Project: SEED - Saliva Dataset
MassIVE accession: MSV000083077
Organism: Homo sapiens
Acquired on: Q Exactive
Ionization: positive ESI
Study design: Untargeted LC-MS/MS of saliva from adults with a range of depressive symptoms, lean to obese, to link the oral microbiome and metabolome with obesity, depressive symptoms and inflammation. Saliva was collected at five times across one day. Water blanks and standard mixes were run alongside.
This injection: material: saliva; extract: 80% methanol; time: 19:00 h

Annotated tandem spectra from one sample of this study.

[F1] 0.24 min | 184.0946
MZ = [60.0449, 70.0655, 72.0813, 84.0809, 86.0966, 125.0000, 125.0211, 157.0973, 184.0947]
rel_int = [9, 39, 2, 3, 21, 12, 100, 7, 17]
ion = ["C2H6NO+", "C4H8N+", "", "", "C5H12N+ (loss of C2H3NaO3)", "", "C4H6NaO3+ (loss of C3H9N)", "", "precursor"]
Call: Likely formula C7H15NO3 ([M+Na]+, ion C7H15NNaO3+).
Chance of each structure for C7H16NO3 [M+Na]+: Carnitine, C[N+](C)(C)CC(O)CC(=O)O: 16%; not listed: 84%

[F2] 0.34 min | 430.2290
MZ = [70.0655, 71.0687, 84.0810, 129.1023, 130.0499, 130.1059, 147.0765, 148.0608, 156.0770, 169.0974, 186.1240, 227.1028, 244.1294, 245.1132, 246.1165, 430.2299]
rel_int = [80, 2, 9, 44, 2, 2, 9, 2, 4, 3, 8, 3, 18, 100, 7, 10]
ion = ["C4H8N+", "", "C5H10N+", "C6H13N2O+", "", "", "C5H11N2O3+", "", "", "", "C8H16N3O2+", "", "C10H18N3O4+", "C10H17N2O5+", "", "precursor"]
Call: Likely formula C18H31N5O7 ([M+H]+, ion C18H32N5O7+). Class: Polypeptides.
Chance of each structure for C18H31N5O7 [M+H]+: NCCCCC(NC(=O)CN)C(=O)N1CCCC1C(=O)NC(CCC(=O)O)C(=O)O (in silico): 19%; not listed: 81%

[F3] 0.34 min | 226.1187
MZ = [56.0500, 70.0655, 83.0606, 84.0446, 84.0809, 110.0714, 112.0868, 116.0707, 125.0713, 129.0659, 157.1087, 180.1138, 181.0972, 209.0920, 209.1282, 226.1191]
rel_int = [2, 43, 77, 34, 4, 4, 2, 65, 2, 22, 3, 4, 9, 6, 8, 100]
ion = ["", "C4H8N+", "C4H7N2+", "C4H6NO+", "C5H10N+", "C5H8N3+", "", "C5H10NO2+", "", "C5H9N2O2+ (loss of C5H7NO)", "", "C9H14N3O+ (loss of CH2O2)", "C9H13N2O2+ (loss of CH3NO)", "C10H13N2O3+ (loss of NH3)", "", "precursor"]
Call: Likely formula C10H15N3O3 ([M+H]+, ion C10H16N3O3+).
Chance of each structure for C10H15N3O3 [M+H]+: NC1=NC(C(=O)N2CCCC2C(=O)O)CC1 (in silico): 17%; not listed: 83%

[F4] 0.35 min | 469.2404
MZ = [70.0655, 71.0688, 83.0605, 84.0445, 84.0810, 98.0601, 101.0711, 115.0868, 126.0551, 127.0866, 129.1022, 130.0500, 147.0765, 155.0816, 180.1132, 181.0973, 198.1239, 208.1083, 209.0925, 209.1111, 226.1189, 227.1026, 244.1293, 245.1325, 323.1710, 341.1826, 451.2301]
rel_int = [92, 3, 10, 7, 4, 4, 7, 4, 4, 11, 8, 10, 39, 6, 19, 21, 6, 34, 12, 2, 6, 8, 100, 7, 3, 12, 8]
ion = ["C4H8N+", "", "C4H7N2+", "C4H6NO+", "", "C5H8NO+", "C4H9N2O+", "C5H11N2O+", "", "C6H11N2O+", "C6H13N2O+", "C5H8NO3+", "C5H11N2O3+", "C7H11N2O2+", "C9H14N3O+", "C9H13N2O2+", "C9H16N3O2+", "C10H14N3O2+", "C10H13N2O3+", "", "C10H16N3O3+", "C10H15N2O4+", "C10H18N3O4+", "", "", "C15H25N4O5+", "C20H31N6O6+ (loss of H2O)"]
Call: Likely formula C20H32N6O7 ([M+H]+, ion C20H33N6O7+). Class: Polypeptides.
Chance of each structure for C20H32N6O7 [M+H]+: NC(=O)CCC(N)C(=O)N1CCCC1C(=O)N1CCCC1C(=O)NC(CCC(N)=O)C(=O)O (in silico): 22%; not listed: 78%

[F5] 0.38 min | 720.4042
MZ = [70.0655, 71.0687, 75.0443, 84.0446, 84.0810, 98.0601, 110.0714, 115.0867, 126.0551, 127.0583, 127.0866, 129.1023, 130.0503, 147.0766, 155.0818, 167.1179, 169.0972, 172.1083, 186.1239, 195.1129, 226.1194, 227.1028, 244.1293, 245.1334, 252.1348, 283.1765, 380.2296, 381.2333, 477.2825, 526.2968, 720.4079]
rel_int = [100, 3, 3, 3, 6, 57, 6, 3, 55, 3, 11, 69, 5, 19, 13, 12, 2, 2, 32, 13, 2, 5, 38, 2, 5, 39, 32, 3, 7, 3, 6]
ion = ["C4H8N+", "", "", "", "C5H10N+", "C5H8NO+", "C5H8N3+", "", "C6H8NO2+", "", "C6H11N2O+", "C6H13N2O+", "C5H8NO3+", "C5H11N2O3+", "C7H11N2O2+", "C9H15N2O+", "", "", "C8H16N3O2+", "C10H15N2O2+", "", "C10H15N2O4+", "C10H18N3O4+", "", "C12H18N3O3+", "", "", "", "", "", "precursor"]
Call: Likely formula C33H53N9O9 ([M+H]+, ion C33H54N9O9+). Class: Polypeptides.
Chance of each structure for C33H53N9O9 [M+H]+: NCCCCC(NC(=O)CNC(=O)C1CCCN1C(=O)C1CCCN1C(=O)C1CCCN1)C(=O)N1CCCC1C(=O)NC(CCC(N)=O)C(=O)O (in silico): 19%; not listed: 81%

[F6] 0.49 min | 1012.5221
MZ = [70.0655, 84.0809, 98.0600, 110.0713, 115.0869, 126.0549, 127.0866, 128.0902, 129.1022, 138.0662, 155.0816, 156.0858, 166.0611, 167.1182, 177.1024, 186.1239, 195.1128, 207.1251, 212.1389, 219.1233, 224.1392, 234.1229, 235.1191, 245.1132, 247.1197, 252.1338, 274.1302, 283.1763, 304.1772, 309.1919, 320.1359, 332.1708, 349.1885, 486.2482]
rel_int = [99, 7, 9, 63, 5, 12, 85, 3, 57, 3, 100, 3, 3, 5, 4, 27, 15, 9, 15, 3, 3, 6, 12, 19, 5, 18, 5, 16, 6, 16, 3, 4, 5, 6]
ion = ["C4H8N+", "C5H10N+", "C5H8NO+", "C5H8N3+", "C5H11N2O+", "C6H8NO2+", "C6H11N2O+", "", "C6H13N2O+", "", "C7H11N2O2+", "", "", "C9H15N2O+", "C10H13N2O+", "C8H16N3O2+", "C10H15N2O2+", "C10H15N4O+", "C10H18N3O2+", "", "", "", "C11H15N4O2+", "C10H17N2O5+", "", "C12H18N3O3+", "C13H16N5O2+", "", "C15H22N5O2+", "", "", "", "", ""]
Call: Composition C46H70N13O13+; not identified further.

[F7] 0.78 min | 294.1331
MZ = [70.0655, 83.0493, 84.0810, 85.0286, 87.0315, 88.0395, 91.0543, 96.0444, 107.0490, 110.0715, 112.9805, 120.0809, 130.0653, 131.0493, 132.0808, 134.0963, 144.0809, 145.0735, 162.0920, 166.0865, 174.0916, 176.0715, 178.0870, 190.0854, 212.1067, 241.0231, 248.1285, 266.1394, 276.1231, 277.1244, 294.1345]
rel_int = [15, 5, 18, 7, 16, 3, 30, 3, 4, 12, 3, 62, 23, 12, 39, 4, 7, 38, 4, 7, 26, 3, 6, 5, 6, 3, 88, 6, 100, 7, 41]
ion = ["C4H8N+", "C5H7O+", "C5H10N+", "C4H5O2+", "", "", "C7H7+", "", "", "", "", "C8H10N+", "C9H8N+", "C9H7O+", "C9H10N+", "", "C10H10N+", "", "", "C9H12NO2+", "C11H12NO+", "", "C10H12NO2+", "", "C14H14NO+ (loss of CH6O4)", "", "C14H18NO3+ (loss of CH2O2)", "C14H20NO4+ (loss of CO)", "C15H18NO4+ (loss of H2O)", "", "precursor"]
Call: Composition C15H20NO5+; not identified further.

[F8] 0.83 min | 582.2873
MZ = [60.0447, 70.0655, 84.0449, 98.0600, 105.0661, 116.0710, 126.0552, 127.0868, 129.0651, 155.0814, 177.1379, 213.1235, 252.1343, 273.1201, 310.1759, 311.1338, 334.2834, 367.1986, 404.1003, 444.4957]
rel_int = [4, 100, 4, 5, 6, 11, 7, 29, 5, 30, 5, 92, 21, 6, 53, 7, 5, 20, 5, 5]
ion = ["C2H6NO+", "C4H8N+", "C4H6NO+", "C5H8NO+", "C3H9N2O2+", "C5H10NO2+", "C6H8NO2+", "C6H11N2O+", "C5H9N2O2+", "C7H11N2O2+", "C11H17N2+", "C10H17N2O3+", "C12H18N3O3+", "C10H17N4O5+", "C15H24N3O4+", "C12H23O9+", "", "C17H27N4O5+", "", ""]
Call: Likely formula C25H39N7O9 ([M+H]+, ion C25H40N7O9+). Class: Polypeptides.
Chance of each structure for C25H39N7O9 [M+H]+: NC(=O)CCC(NC(=O)C(N)CO)C(=O)NCC(=O)N1CCCC1C(=O)N1CCCC1C(=O)N1CCCC1C(=O)O (in silico): 21%; not listed: 79%

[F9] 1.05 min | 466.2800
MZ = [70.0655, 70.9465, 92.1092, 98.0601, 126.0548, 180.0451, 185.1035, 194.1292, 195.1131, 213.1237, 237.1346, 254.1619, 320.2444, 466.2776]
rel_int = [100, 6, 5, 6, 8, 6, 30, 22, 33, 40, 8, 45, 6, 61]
ion = ["C4H8N+", "", "", "C5H8NO+", "C6H8NO2+", "", "C7H13N4O2+", "C10H16N3O+", "C10H15N2O2+", "C10H17N2O3+", "C11H17N4O2+", "C11H20N5O2+", "", "precursor"]
Call: Likely formula C21H35N7O5 ([M+H]+, ion C21H36N7O5+). Class: Polypeptides.
Chance of each structure for C21H35N7O5 [M+H]+: N=C(N)NCCCC(NC(=O)C1CCCN1)C(=O)N1CCCC1C(=O)N1CCCC1C(=O)O (in silico): 19%; N=C(N)NCCCC(N)C(=O)N1CCCC1C(=O)N1CCCC1C(=O)N1CCCC1C(=O)O (in silico): 3%; not listed: 78%

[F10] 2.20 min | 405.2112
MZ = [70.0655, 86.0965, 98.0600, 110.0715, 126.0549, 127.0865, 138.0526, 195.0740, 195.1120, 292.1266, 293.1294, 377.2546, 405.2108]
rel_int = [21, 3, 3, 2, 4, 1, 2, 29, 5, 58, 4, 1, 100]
ion = ["C4H8N+", "C5H12N+", "C5H8NO+", "", "C6H8NO2+", "", "", "C7H12N2NaO3+", "C10H15N2O2+", "C12H19N3NaO4+", "", "", "precursor"]
Call: Likely formula C18H30N4O5 ([M+Na]+, ion C18H30N4NaO5+). Class: Polypeptides.
Chance of each structure for C18H30N4O5 [M+Na]+: CC(C)CC(NC(=O)C1CCCN1C(=O)C1CCCN1C(=O)CN)C(=O)O (in silico): 9%; CCC(C)C(NC(=O)C1CCCN1C(=O)C1CCCN1C(=O)CN)C(=O)O (in silico): 7%; not listed: 84%

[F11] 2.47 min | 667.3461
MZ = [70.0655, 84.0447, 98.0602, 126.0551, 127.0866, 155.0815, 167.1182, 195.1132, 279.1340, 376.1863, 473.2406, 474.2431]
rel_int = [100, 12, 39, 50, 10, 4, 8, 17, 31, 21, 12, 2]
ion = ["C4H8N+", "C4H6NO+", "C5H8NO+", "C6H8NO2+", "C6H11N2O+", "C7H11N2O2+", "C9H15N2O+", "C10H15N2O2+", "C14H19N2O4+", "C19H26N3O5+", "C24H33N4O6+", ""]
Call: Likely formula C34H46N6O8 ([M+H]+, ion C34H47N6O8+).
Chance of each structure for C34H46N6O8 [M+H]+: O=C(O)C(Cc1ccc(O)cc1)NC(=O)C1CCCN1C(=O)C1CCCN1C(=O)C1CCCN1C(=O)C1CCCN1C(=O)C1CCCN1 (in silico): 21%; not listed: 79%

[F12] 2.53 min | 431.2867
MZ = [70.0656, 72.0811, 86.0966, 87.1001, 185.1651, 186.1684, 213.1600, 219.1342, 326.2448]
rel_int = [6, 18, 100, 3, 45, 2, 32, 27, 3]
ion = ["C4H8N+", "C4H10N+", "C5H12N+", "", "C10H21N2O+", "", "C11H21N2O2+", "C9H19N2O4+", ""]
Call: Likely formula C20H38N4O6 ([M+H]+, ion C20H39N4O6+).

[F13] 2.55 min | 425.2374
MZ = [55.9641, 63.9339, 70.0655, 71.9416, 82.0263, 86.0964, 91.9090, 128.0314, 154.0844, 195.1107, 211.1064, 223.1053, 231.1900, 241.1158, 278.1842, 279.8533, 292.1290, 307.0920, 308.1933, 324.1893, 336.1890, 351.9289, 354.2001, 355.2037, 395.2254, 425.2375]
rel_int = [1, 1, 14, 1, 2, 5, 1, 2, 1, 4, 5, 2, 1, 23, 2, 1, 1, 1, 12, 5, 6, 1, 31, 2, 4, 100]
ion = ["", "", "C4H8N+", "", "C2H5NNaO+", "C5H12N+", "", "C3H7NNaO3+", "C6H13NNaO2+", "C8H16N2NaO2+", "C8H16N2NaO3+", "C9H16N2NaO3+", "", "C9H18N2NaO4+", "C13H25N3NaO2+", "", "", "", "", "C14H27N3NaO4+", "C15H27N3NaO4+ (loss of C3H7NO2)", "", "C15H29N3NaO5+ (loss of C3H5NO)", "", "C17H32N4NaO5+ (loss of CH2O)", "precursor"]
Call: Likely formula C18H34N4O6 ([M+Na]+, ion C18H34N4NaO6+).

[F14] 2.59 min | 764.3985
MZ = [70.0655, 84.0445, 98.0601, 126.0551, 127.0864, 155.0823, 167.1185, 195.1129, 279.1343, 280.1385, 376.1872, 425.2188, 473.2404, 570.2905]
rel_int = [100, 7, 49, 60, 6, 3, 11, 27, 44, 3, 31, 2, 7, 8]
ion = ["C4H8N+", "C4H6NO+", "C5H8NO+", "C6H8NO2+", "C6H11N2O+", "", "C9H15N2O+", "C10H15N2O2+", "", "", "", "", "C24H33N4O6+", ""]
Call: Likely formula C39H53N7O9 ([M+H]+, ion C39H54N7O9+).
Chance of each structure for C39H53N7O9 [M+H]+: O=C(O)C(Cc1ccc(O)cc1)NC(=O)C1CCCN1C(=O)C1CCCN1C(=O)C1CCCN1C(=O)C1CCCN1C(=O)C1CCCN1C(=O)C1CCCN1 (in silico): 21%; not listed: 79%

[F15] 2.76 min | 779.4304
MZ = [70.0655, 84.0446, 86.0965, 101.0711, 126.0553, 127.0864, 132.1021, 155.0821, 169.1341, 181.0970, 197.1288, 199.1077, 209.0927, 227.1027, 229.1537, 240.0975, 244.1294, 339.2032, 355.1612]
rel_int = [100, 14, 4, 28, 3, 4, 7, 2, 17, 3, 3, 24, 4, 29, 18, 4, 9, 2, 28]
ion = ["C4H8N+", "C4H6NO+", "C5H12N+", "C4H9N2O+", "", "C6H11N2O+", "C6H14NO2+", "", "C9H17N2O+", "", "", "C9H15N2O3+", "", "C10H15N2O4+", "", "", "C10H18N3O4+", "", ""]
Call: Composition C36H59N8O11+; not identified further.

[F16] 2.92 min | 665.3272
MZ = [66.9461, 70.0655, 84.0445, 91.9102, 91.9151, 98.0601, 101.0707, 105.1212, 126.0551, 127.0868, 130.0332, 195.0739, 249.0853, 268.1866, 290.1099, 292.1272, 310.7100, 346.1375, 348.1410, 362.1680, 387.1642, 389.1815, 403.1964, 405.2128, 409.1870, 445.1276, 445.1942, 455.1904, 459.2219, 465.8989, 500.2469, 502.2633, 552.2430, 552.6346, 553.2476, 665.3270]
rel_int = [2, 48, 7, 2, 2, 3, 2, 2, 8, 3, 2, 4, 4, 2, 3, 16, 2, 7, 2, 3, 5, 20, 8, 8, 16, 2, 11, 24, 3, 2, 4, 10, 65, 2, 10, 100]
ion = ["", "C4H8N+", "C4H6NO+", "", "", "C5H8NO+", "", "", "C6H8NO2+", "C6H11N2O+", "", "C7H12N2NaO3+", "", "", "C9H16N5O6+", "C12H19N3NaO4+", "", "", "", "", "", "", "", "", "", "", "", "", "", "", "C23H35N5NaO6+", "C23H37N5NaO6+", "C26H35N5NaO7+", "", "", "precursor"]
Call: Likely formula C32H46N6O8 ([M+Na]+, ion C32H46N6NaO8+). Class: Polypeptides.
Chance of each structure for C32H46N6O8 [M+Na]+: CCC(C)C(NC(=O)C1CCCN1C(=O)CNC(=O)C1CCCN1C(=O)C1CCCN1C(=O)C(N)Cc1ccc(O)cc1)C(=O)O (in silico): 9%; CC(C)CC(NC(=O)C1CCCN1C(=O)CNC(=O)C1CCCN1C(=O)C1CCCN1C(=O)C(N)Cc1ccc(O)cc1)C(=O)O (in silico): 5%; not listed: 86%

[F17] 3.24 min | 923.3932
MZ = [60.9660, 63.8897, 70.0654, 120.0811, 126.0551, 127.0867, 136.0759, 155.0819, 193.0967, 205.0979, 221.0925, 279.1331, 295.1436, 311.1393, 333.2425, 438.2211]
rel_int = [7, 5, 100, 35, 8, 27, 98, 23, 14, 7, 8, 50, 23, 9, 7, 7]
ion = ["", "", "C4H8N+", "C8H10N+", "C6H8NO2+", "C6H11N2O+", "C8H10NO+", "C7H11N2O2+", "C10H13N2O2+", "C11H13N2O2+", "C11H13N2O3+", "", "C18H19N2O2+", "C18H19N2O3+", "C21H33O3+", ""]
Call: Composition C47H55N8O12+; not identified further.

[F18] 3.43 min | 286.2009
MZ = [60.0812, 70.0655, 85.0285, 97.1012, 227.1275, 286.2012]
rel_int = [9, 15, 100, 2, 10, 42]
ion = ["C3H10N+", "C4H8N+", "C4H5O2+", "", "C12H19O4+ (loss of C3H9N)", "precursor"]
Call: Composition C15H28NO4+; not identified further.
